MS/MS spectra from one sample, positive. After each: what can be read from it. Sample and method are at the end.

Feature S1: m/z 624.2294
- MAJOR [> 25 %]: 127.039 [C6H7O3+] 137.060 [C8H9O2+] 341.138 [C20H21O5+] 359.149 [C20H23O6+]
- MODERATE [5–25 %]: 85.029 [C4H5O2+] 97.029 [C5H5O2+] 105.019 [C3H5O4+] 109.029 [C6H5O2+] 145.050 [C6H9O4+] 163.076 [C10H11O2+] 223.097 [C12H15O4+] 231.050 [C9H11O7+] 291.101 323.127
Call: C29H38NO14+; most likely C29H34O14 as [M+NH4]+. No structure assigned. It comes off at 315 s.

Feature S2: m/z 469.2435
- MAJOR [> 25 %]: 71.050 [C4H7O+] 107.086 [C8H11+] 109.102 [C8H13+] 119.086 [C9H11+] 121.102 [C9H13+] 127.112 [C8H15O+] 135.117 [C10H15+] 145.101 [C11H13+] 147.117 [C11H15+] 159.117 [C12H15+] 189.164 [C14H21+] 201.164 [C15H21+] 203.180 [C15H23+] 311.201 [C21H27O2+]
Call: Tentative composition C24H37O9+. It comes off at 322 s.

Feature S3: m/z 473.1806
- MAJOR [> 25 %]: 73.029 [C3H5O2+] 137.060 [C8H9O2+] 175.076 [C11H11O2+] 311.128 [C19H19O4+] 323.128 [C20H19O4+]
- MODERATE [5–25 %]: 57.034 [C3H5O+] 161.060 [C10H9O2+] 163.076 [C10H11O2+] 187.076 [C12H11O2+] 199.075 [C13H11O2+] 251.106 279.103 [C18H15O3+] 291.102 [C19H15O3+] 292.109
Call: The ion is C25H29O9+. It comes off at 300 s.

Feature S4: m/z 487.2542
- MAJOR [> 25 %]: 109.102 [C8H13+] 119.086 [C9H11+] 123.117 [C9H15+] 133.101 [C10H13+] 135.117 [C10H15+] 151.075 [C9H11O2+] 175.075 [C11H11O2+] 203.180 [C15H23+] 221.190 [C15H25O+]
- MODERATE [5–25 %]: 81.070 [C6H9+] 85.029 [C4H5O2+] 95.086 [C7H11+] 107.086 [C8H11+] 147.117 [C11H15+]
Call: The ion is C24H39O10+. It comes off at 322 s.

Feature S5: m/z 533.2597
- MAJOR [> 25 %]: 85.029 [C4H5O2+] 127.039 [C6H7O3+] 145.050 [C6H9O4+] 191.143 [C13H19O+] 533.260 [C25H41O12+ (precursor)]
- MODERATE [5–25 %]: 69.034 [C4H5O+] 97.029 [C5H5O2+] 109.029 [C6H5O2+] 135.081 [C9H11O+] 163.060 [C6H11O5+] 165.128 [C11H17O+] 193.159 [C13H21O+] 209.154 [C13H21O2+] 371.206
Call: The ion is C25H41O12+. It comes off at 320 s.

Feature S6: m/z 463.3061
- MAJOR [> 25 %]: 67.055 [C5H7+] 81.071 [C6H9+] 93.070 [C7H9+] 149.133 [C11H17+] 463.306 [C27H43O6+ (precursor)]
- MODERATE [5–25 %]: 79.055 [C6H7+] 83.086 [C6H11+] 107.086 [C8H11+] 121.101 [C9H13+] 133.101 [C10H13+] 135.117 [C10H15+] 159.117 [C12H15+] 195.138 [C12H19O2+] 445.296 [C27H41O5+]
Call: The ion is C27H43O6+. It comes off at 314 s.

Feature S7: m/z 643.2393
- MAJOR [> 25 %]: 167.070 [C9H11O3+] 181.050 [C9H9O4+] 191.070 [C11H11O3+]
- MODERATE [5–25 %]: 209.080 [C11H13O4+] 219.102 [C13H15O3+] 225.075 233.081 [C13H13O4+] 235.096 263.092 [C14H15O5+] 325.107 [C19H17O5+] 357.133 [C20H21O6+] 385.129 [C21H21O7+] 387.141 417.155 [C22H25O8+]
Call: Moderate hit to HDPP-syringaresinol, COc1cc(C(=O)C(CO)Oc2c(OC)cc(C3OCC4C(c5cc(OC)c(O)c(OC)c5)OCC34)cc2OC)cc(OC)c1O; C33H38O13 as [M+H]+. The formula is firmer than the structure. It comes off at 318 s.

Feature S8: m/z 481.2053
- MAJOR [> 25 %]: 289.107 437.215 [C21H34NaO8+] 481.205 [C22H34NaO10+ (precursor)]
- MODERATE [5–25 %]: 97.065 [C6H9O+] 137.060 [C8H9O2+] 193.049 [C10H9O4+] 233.151 [C13H22NaO2+] 245.082 [C14H13O4+] 289.054 [C9H14NaO9+] 395.204 [C19H32NaO7+]
- MINOR [≤ 5 %]: 82.944 271.041 333.653 438.113
Call: C22H34NaO10+; most likely C22H34O10 as [M+Na]+. No structure assigned. It comes off at 319 s.
Ranked candidates for C22H34O10 [M+Na]+: CC1=CC(=O)CC(C)(C)C1CCC(C)OC1OC(COC(=O)CC(=O)O)C(O)C(O)C1O (14%) | something else (86%)

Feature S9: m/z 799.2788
- MAJOR [> 25 %]: 799.279 [C38H48NaO17+ (precursor)]
- MODERATE [5–25 %]: 203.053 [C6H12NaO6+] 381.115 440.146 [C22H25NaO8+•] 589.202 637.226 [C32H38NaO12+]
- MINOR [≤ 5 %]: 185.043 [C6H10NaO5+] 201.037 [C6H10NaO6+] 205.047 [C9H10NaO4+] 232.070 395.129 [C26H19O4+] 410.134 [C21H23NaO7+•] 411.127 [C17H24NaO10+] 619.215 [C32H36NaO11+]
Call: C38H48NaO17+; most likely C38H48O17 as [M+Na]+. No structure assigned. It comes off at 301 s.

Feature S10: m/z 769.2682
- MAJOR [> 25 %]: 769.268 [C37H46NaO16+ (precursor)]
- MODERATE [5–25 %]: 203.053 [C6H12NaO6+] 381.116 [C16H22NaO9+] 410.134 [C21H23NaO7+•]
- MINOR [≤ 5 %]: 113.021 [C3H6NaO3+] 185.042 [C6H10NaO5+] 201.037 [C6H10NaO6+] 351.105 [C15H20NaO8+] 365.120 411.142 [C21H24NaO7+] 505.167 559.194 [C30H32NaO9+] 589.208 [C31H34NaO10+] 607.214
Call: C37H46NaO16+; most likely C37H46O16 as [M+Na]+. No structure assigned. Likely class: Lignan glycosides. It comes off at 305 s.

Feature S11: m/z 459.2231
- MAJOR [> 25 %]: 211.169 [C13H23O2+]
- MODERATE [5–25 %]: 175.148 [C13H19+] 193.159 [C13H21O+]
- MINOR [≤ 5 %]: 85.029 105.019 109.102 111.081 119.086 121.101 127.039 133.101 135.117 [C10H15+] 137.096 [C9H13O+] 165.127
Call: The ion is C22H35O10+. Likely class: Fatty Acyls. It comes off at 318 s.

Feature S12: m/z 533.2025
- MAJOR [> 25 %]: 151.076 [C9H11O2+] 175.075 [C11H11O2+] 304.110 [C20H16O3+•] 323.128 [C20H19O4+] 335.128 [C21H19O4+] 341.138 [C20H21O5+] 353.139 [C21H21O5+]
- MODERATE [5–25 %]: 177.091 [C11H13O2+] 179.070 [C10H11O3+] 191.070 [C11H11O3+] 215.070 [C13H11O3+] 217.086 [C13H13O3+] 337.143 [C21H21O4+] 371.149 [C21H23O6+]
Call: The ion is C27H33O11+. It comes off at 327 s.

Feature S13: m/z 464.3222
- MAJOR [> 25 %]: 119.086 [C9H11+] 133.101 [C10H13+] 135.117 [C10H15+] 143.107 [C8H15O2+] 203.180 [C15H23+] 221.190 [C15H25O+]
- MODERATE [5–25 %]: 71.050 [C4H7O+] 81.070 [C6H9+] 95.086 [C7H11+] 109.102 [C8H13+] 123.117 [C9H15+] 127.112 [C8H15O+] 147.117 [C11H15+] 161.133 [C12H17+]
Call: C23H46NO8+; most likely C23H42O8 as [M+NH4]+. No structure assigned. It comes off at 307 s.

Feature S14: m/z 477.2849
- MAJOR [> 25 %]: 175.148 [C13H19+] 176.152 189.112 [C9H17O4+] 193.122 [C12H17O2+] 194.162 367.227 [C24H31O3+] 385.238 [C24H33O4+] 459.274 [C27H39O6+] 477.288 [C27H41O7+ (precursor)]
- MODERATE [5–25 %]: 125.097 [C8H13O+] 193.159 [C13H21O+] 267.160 [C15H23O4+] 273.148 [C17H21O3+] 349.216 [C24H29O2+]
Call: The ion is C27H41O7+. It comes off at 327 s.

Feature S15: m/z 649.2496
- MAJOR [> 25 %]: 85.029 [C4H5O2+] 151.075 [C9H11O2+] 175.075 [C11H11O2+] 325.143 [C20H21O4+] 337.143 [C21H21O4+]
- MODERATE [5–25 %]: 97.029 [C5H5O2+] 127.039 [C6H7O3+] 145.050 [C6H9O4+] 177.091 [C11H13O2+] 187.075 [C12H11O2+] 199.075 [C13H11O2+] 293.117 [C19H17O3+] 305.117 [C20H17O3+] 306.125 [C20H18O3+•]
Call: The ion is C32H41O14+. It comes off at 313 s.

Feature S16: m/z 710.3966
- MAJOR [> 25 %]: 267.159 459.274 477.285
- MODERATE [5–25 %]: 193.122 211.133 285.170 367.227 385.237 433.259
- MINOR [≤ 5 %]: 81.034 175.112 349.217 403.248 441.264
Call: No confident match or formula. It comes off at 325 s.

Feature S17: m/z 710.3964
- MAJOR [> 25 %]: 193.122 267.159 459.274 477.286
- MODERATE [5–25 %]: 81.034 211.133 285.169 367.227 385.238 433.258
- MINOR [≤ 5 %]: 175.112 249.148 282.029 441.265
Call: No confident match or formula. It comes off at 326 s.

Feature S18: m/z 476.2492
- MAJOR [> 25 %]: 175.148 [C13H19+] 193.159 [C13H21O+] 211.169 [C13H23O2+]
- MODERATE [5–25 %]: 86.061 119.086 [C9H11+] 133.101 [C10H13+] 135.117 [C10H15+]
- MINOR [≤ 5 %]: 85.029 97.029 105.019 127.039 145.050 159.029 231.050
Call: The ion is C22H38NO10+. It comes off at 326 s.

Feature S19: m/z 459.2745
- MAJOR [> 25 %]: 81.034 [C5H5O+] 193.123 [C12H17O2+] 367.227 [C24H31O3+] 385.237 [C24H33O4+] 459.274 [C27H39O6+ (precursor)]
- MODERATE [5–25 %]: 83.086 [C6H11+] 95.050 [C6H7O+] 111.081 [C7H11O+] 147.117 [C11H15+] 157.101 [C12H13+] 175.112 [C12H15O+] 249.149 [C15H21O3+] 273.148 [C17H21O3+] 349.216 [C24H29O2+]
Call: The ion is C27H39O6+. Possibly an in-source product of S14. It comes off at 324 s.

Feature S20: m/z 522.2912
- MAJOR [> 25 %]: 81.070 [C6H9+] 119.086 [C9H11+] 127.112 [C8H15O+] 133.101 [C10H13+] 135.117 [C10H15+] 203.180 [C15H23+] 221.190 [C15H25O+]
- MODERATE [5–25 %]: 105.019 [C3H5O4+] 105.070 [C8H9+] 109.102 [C8H13+] 123.117 [C9H15+] 143.107 [C8H15O2+] 147.117 [C11H15+] 161.133 [C12H17+]
Call: C24H44NO11+; most likely C24H40O11 as [M+NH4]+. No structure assigned. It comes off at 307 s.

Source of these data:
Source: Liatris spicata
Mass spectrometer: Orbitrap Fusion
Sample: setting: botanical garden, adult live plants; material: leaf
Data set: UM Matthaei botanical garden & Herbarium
